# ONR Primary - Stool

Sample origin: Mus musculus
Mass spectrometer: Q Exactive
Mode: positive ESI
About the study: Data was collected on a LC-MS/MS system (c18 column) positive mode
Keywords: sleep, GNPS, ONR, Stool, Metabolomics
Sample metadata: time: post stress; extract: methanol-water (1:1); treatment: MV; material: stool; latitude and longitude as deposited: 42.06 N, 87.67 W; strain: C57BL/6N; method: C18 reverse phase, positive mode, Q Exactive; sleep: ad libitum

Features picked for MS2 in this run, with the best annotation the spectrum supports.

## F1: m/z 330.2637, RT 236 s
67.0545  14% = C5H7+; 69.0702  11% = C5H9+; 81.0699  15% = C6H9+; 93.0700  18% = C7H9+; 95.0856  13% = C7H11+; 109.1011  13% = C8H13+; 119.0857  15% = C9H11+; 121.1012  12% = C9H13+; 180.0663  19%; 277.2155  16% = C18H29O2+ (loss of 2 H2O + NH3); 294.2422  31% = C18H32NO2+ (loss of 2 H2O); 295.2255  15% = C18H31O3+ (loss of H2O + NH3); 312.2526  100% = C18H34NO3+ (loss of H2O); 330.2644  14% = C18H36NO4+ precursor
What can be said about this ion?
Likely formula C18H35NO4 ([M+H]+, ion C18H36NO4+).

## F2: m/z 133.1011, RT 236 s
55.0547  4% = C4H7+ (loss of C6H6); 67.0546  5% = C5H7+ (loss of C5H6); 79.0544  7% = C6H7+ (loss of C4H6); 91.0543  68% = C7H7+ (loss of C3H6); 92.0574  3%; 105.0699  100% = C8H9+ (loss of C2H4); 106.0731  5%; 131.0855  7%; 133.1012  97% = C10H13+ precursor
Annotation?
The ion is C10H13+.

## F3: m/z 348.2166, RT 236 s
79.0546  10% = C6H7+; 81.0700  19% = C6H9+; 84.0809  9%; 93.0700  23% = C7H9+; 95.0856  12% = C7H11+; 105.0698  11% = C8H9+; 107.0853  11% = C8H11+; 109.1010  10% = C8H13+; 120.0443  10%; 145.1012  9% = C11H13+; 147.1168  11% = C11H15+; 329.2118  11%; 330.2068  56% = C20H28NO3+ (loss of H2O); 348.2175  100% = C20H30NO4+ precursor
Identity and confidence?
The ion is C20H30NO4+.

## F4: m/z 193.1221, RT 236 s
67.0546  16% = C5H7+; 81.0700  19% = C6H9+; 91.0542  30% = C7H7+; 97.0648  15% = C6H9O+ (loss of C6H8O); 105.0699  27% = C8H9+ (loss of C4H8O2); 119.0855  30% = C9H11+ (loss of C3H6O2); 129.0697  15% = C10H9+ (loss of C2H8O2); 131.0855  15% = C10H11+ (loss of C2H6O2); 133.1011  46% = C10H13+ (loss of C2H4O2); 147.1168  88% = C11H15+ (loss of CH2O2); 149.0961  17% = C10H13O+ (loss of C2H4O); 157.1012  50% = C12H13+ (loss of 2 H2O); 175.1117  94% = C12H15O+ (loss of H2O); 193.1222  100% = C12H17O2+ precursor
Identity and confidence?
The ion is C12H17O2+.

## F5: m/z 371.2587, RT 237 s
81.0700  10% = C6H9+; 93.0698  10% = C7H9+; 95.0855  17% = C7H11+; 105.0698  8% = C8H9+; 107.0854  10% = C8H11+; 145.1011  10% = C11H13+; 157.1011  12% = C12H13+; 159.1167  13% = C12H15+; 197.1324  10% = C15H17+; 211.1482  11% = C16H19+; 225.1638  9% = C17H21+; 335.2367  18% = C24H31O+ (loss of 2 H2O); 353.2477  100% = C24H33O2+ (loss of H2O); 354.2505  11%
Annotation?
The ion is C24H35O3+. Likely class: Steroids and steroid derivatives.

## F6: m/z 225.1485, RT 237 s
67.0545  13% = C5H7+; 81.0700  18% = C6H9+; 83.0856  12% = C6H11+; 91.0542  19% = C7H7+; 105.0699  18% = C8H9+; 119.0855  20% = C9H11+; 133.1011  26% = C10H13+ (loss of C3H8O3); 147.1167  100% = C11H15+ (loss of C2H6O3); 151.1118  14% = C10H15O+ (loss of C3H6O2); 157.1013  19% = C12H13+ (loss of CH8O3); 165.1273  20% = C11H17O+ (loss of C2H4O2); 175.1116  43% = C12H15O+ (loss of CH6O2); 193.1222  64% = C12H17O2+ (loss of CH4O); 225.1487  26% = C13H21O3+ precursor
Best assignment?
Likely formula C13H20O3 ([M+H]+, ion C13H21O3+).
Candidates for C13H20O3 [M+H]+, with the chance of each: Methyl jasmonate, CCC=CCC1C(=O)CCC1CC(=O)OC (0.07) | methyl 7-(5-oxocyclopenten-1-yl)heptanoate, COC(=O)CCCCCCC1=CCCC1=O (0.07) | something else (0.86)

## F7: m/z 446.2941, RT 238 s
56.0499  21% = C3H6N+; 61.0111  7% = C2H5S+; 67.0546  10% = C5H7+; 81.0700  16% = C6H9+; 93.0700  7% = C7H9+; 95.0856  15% = C7H11+; 102.0550  25% = C4H8NO2+; 104.0528  54% = C4H10NS+; 109.1010  9% = C8H13+; 118.0862  49% = C5H12NO2+; 124.0757  13% = C7H10NO+; 133.0317  63% = C5H9O2S+; 136.0618  61%; 150.0584  100% = C5H12NO2S+
Best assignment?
Likely formula C23H43NO5S ([M+H]+, ion C23H44NO5S+). Likely class: Carboxylic acids and derivatives.

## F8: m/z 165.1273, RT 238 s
81.0700  28% = C6H9+ (loss of C5H8O); 91.0542  24% = C7H7+ (loss of C4H10O); 93.0699  18% = C7H9+ (loss of C4H8O); 95.0856  16% = C7H11+ (loss of C4H6O); 105.0699  29% = C8H9+ (loss of C3H8O); 107.0855  15% = C8H11+ (loss of C3H6O); 109.0647  14% = C7H9O+ (loss of C4H8); 119.0855  57% = C9H11+ (loss of C2H6O); 121.1011  17% = C9H13+ (loss of C2H4O); 137.0959  19% = C9H13O+ (loss of C2H4); 142.9669  18%; 147.0801  14%; 147.1167  39% = C11H15+ (loss of H2O); 165.1273  100% = C11H17O+ precursor
Which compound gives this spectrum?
Level 4: C11H17O+. Co-elutes with F6, which gives this ion as a fragment: possibly formed in the source.

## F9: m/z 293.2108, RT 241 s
67.0546  22% = C5H7+; 81.0700  25% = C6H9+; 93.0699  21% = C7H9+; 95.0492  42% = C6H7O+; 95.0855  32% = C7H11+; 107.0855  19% = C8H11+; 119.0856  17% = C9H11+; 145.1011  17% = C11H13+; 149.0961  22% = C10H13O+; 151.1118  67% = C10H15O+; 163.1118  23% = C11H15O+; 223.1327  17% = C13H19O3+ (loss of C5H10); 275.2001  40% = C18H27O2+ (loss of H2O); 293.2096  100% = C18H29O3+ precursor
What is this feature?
The ion is C18H29O3+.

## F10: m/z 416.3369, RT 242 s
55.0547  2% = C4H7+; 60.0812  4% = C3H10N+; 67.0547  2% = C5H7+; 71.0857  3% = C5H11+; 81.0699  3% = C6H9+; 83.0856  3% = C6H11+; 86.0602  4% = C4H8NO+; 97.1012  3% = C7H13+; 99.0804  3% = C6H11O+; 102.0913  26% = C5H12NO+; 104.1069  6% = C5H14NO+; 109.1013  2% = C8H13+; 125.0961  3% = C8H13O+; 416.3368  100% = C23H46NO5+ precursor
What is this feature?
Tentative composition C23H46NO5+.

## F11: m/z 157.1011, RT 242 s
79.0544  2% = C6H7+ (loss of C6H6); 91.0542  4% = C7H7+ (loss of C5H6); 110.0713  2%; 115.0542  5% = C9H7+ (loss of C3H6); 116.0623  1%; 128.0619  3%; 129.0698  43% = C10H9+ (loss of C2H4); 130.0732  2%; 141.0697  1%; 142.0777  13% = C11H10+•; 155.0859  1%; 157.1012  100% = C12H13+ precursor
Annotation?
The ion is C12H13+. May be an in-source fragment.

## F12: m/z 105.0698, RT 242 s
53.0391  3% = C4H5+ (loss of C4H4); 58.0656  1%; 77.0388  1%; 79.0544  25% = C6H7+ (loss of C2H2); 80.0576  1%; 81.0336  1%; 95.0491  3%; 103.0542  17%; 105.0699  100% = C8H9+ precursor
Identity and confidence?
The ion is C8H9+.

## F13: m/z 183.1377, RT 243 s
67.0546  24% = C5H7+; 69.0703  20% = C5H9+; 81.0700  96% = C6H9+; 91.0542  19% = C7H7+ (loss of C4H12O2); 93.0699  23% = C7H9+ (loss of C4H10O2); 95.0855  38% = C7H11+ (loss of C4H8O2); 105.0699  39% = C8H9+ (loss of C3H10O2); 107.0855  22% = C8H11+ (loss of C3H8O2); 119.0857  36% = C9H11+ (loss of C2H8O2); 121.1012  47% = C9H13+ (loss of C2H6O2); 123.1168  67% = C9H15+ (loss of C2H4O2); 147.1169  100% = C11H15+ (loss of 2 H2O); 165.1273  50% = C11H17O+ (loss of H2O); 183.1378  18% = C11H19O2+ precursor
Best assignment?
The ion is C11H19O2+.

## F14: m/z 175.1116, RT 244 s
67.0545  6% = C5H7+; 79.0544  4% = C6H7+ (loss of C6H8O); 81.0700  5% = C6H9+ (loss of C6H6O); 91.0542  12% = C7H7+ (loss of C5H8O); 97.0648  3% = C6H9O+ (loss of C6H6); 105.0698  9% = C8H9+ (loss of C4H6O); 119.0855  14% = C9H11+ (loss of C3H4O); 129.0698  11% = C10H9+ (loss of C2H6O); 131.0855  8% = C10H11+ (loss of C2H4O); 133.1010  8% = C10H13+ (loss of C2H2O); 147.0804  3% = C10H11O+ (loss of C2H4); 147.1167  12% = C11H15+ (loss of CO); 157.1012  33% = C12H13+ (loss of H2O); 175.1117  100% = C12H15O+ precursor
Identity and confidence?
The ion is C12H15O+. May be an in-source fragment.

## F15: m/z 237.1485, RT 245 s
67.0546  40% = C5H7+; 79.0543  25% = C6H7+; 81.0700  65% = C6H9+; 95.0492  26% = C6H7O+; 95.0855  93% = C7H11+; 107.0855  33% = C8H11+; 109.0648  21% = C7H9O+; 109.1012  48% = C8H13+; 121.0647  27% = C8H9O+; 121.1006  23% = C9H13+; 177.1275  46% = C12H17O+ (loss of C2H4O2); 191.1427  24% = C13H19O+ (loss of CH2O2); 219.1381  21% = C14H19O2+ (loss of H2O); 237.1474  100% = C14H21O3+ precursor
What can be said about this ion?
The ion is C14H21O3+.

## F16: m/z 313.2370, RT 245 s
67.0546  73% = C5H7+; 81.0699  89% = C6H9+; 85.1011  65% = C6H13+; 93.0699  68% = C7H9+; 95.0855  100% = C7H11+; 99.0803  54% = C6H11O+; 107.0855  60% = C8H11+; 109.1012  76% = C8H13+; 113.0960  86% = C7H13O+; 119.0852  51% = C9H11+; 121.1011  64% = C9H13+; 133.1010  51% = C10H13+; 147.1167  53% = C11H15+; 265.1041  59%
What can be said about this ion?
The ion is C18H33O4+.

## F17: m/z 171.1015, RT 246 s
55.0547  100% = C4H7+; 67.0544  33% = C5H7+; 72.0446  66%; 83.0857  81% = C6H11+ (loss of C3H4O3); 89.0709  83%; 93.0698  35% = C7H9+ (loss of C2H6O3); 97.1012  70% = C7H13+ (loss of C2H2O3); 107.0854  78% = C8H11+ (loss of CH2O2 + H2O); 111.0805  75% = C7H11O+ (loss of C2H4O2); 125.0962  95% = C8H13O+ (loss of CH2O2); 129.0698  46%; 143.0854  65%; 148.9771  45%; 156.0935  41%
Identity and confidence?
The ion is C9H15O3+.

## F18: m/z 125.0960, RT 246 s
55.0184  9% = C3H3O+ (loss of C5H10); 55.0547  53% = C4H7+ (loss of C4H6O); 67.0546  9% = C5H7+ (loss of C3H6O); 69.0338  5% = C4H5O+ (loss of C4H8); 69.0702  15% = C5H9+ (loss of C3H4O); 79.0544  17% = C6H7+ (loss of C2H6O); 81.0700  31% = C6H9+ (loss of C2H4O); 83.0492  10% = C5H7O+ (loss of C3H6); 83.0856  7% = C6H11+ (loss of C2H2O); 84.9598  13%; 91.0542  3% = C7H7+ (loss of CH6O); 97.1012  25% = C7H13+ (loss of CO); 107.0855  17% = C8H11+ (loss of H2O); 125.0961  100% = C8H13O+ precursor
Best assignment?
The ion is C8H13O+. Co-elutes with F17, which gives this ion as a fragment: possibly formed in the source.

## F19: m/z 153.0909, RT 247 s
55.0547  15% = C4H7+ (loss of C5H6O2); 67.0545  14% = C5H7+ (loss of C4H6O2); 69.0702  16% = C5H9+ (loss of C4H4O2); 79.0544  65% = C6H7+ (loss of C3H6O2); 81.0700  24% = C6H9+ (loss of C3H4O2); 93.0699  46% = C7H9+ (loss of C2H4O2); 107.0855  92% = C8H11+ (loss of CH2O2); 109.0648  15% = C7H9O+ (loss of C2H4O); 111.0804  100% = C7H11O+ (loss of C2H2O); 117.0697  13% = C9H9+ (loss of 2 H2O); 125.0961  43% = C8H13O+ (loss of CO); 135.0803  65% = C9H11O+ (loss of H2O); 135.1166  14%; 153.0910  85% = C9H13O2+ precursor
Identity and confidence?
The ion is C9H13O2+.

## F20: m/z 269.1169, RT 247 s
81.0700  7% = C6H9+; 93.0698  5% = C7H9+; 95.0855  5% = C7H11+; 107.0490  6% = C7H7O+; 121.0648  9% = C8H9O+; 121.1009  4%; 133.0644  5% = C9H9O+; 147.0801  5% = C10H11O+; 175.0753  100% = C11H11O2+ (loss of C6H6O); 176.0787  5%; 237.1595  6%; 251.1064  41% = C17H15O2+ (loss of H2O); 251.1792  4%; 269.1168  69% = C17H17O3+ precursor
Which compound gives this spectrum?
The ion is C17H17O3+.
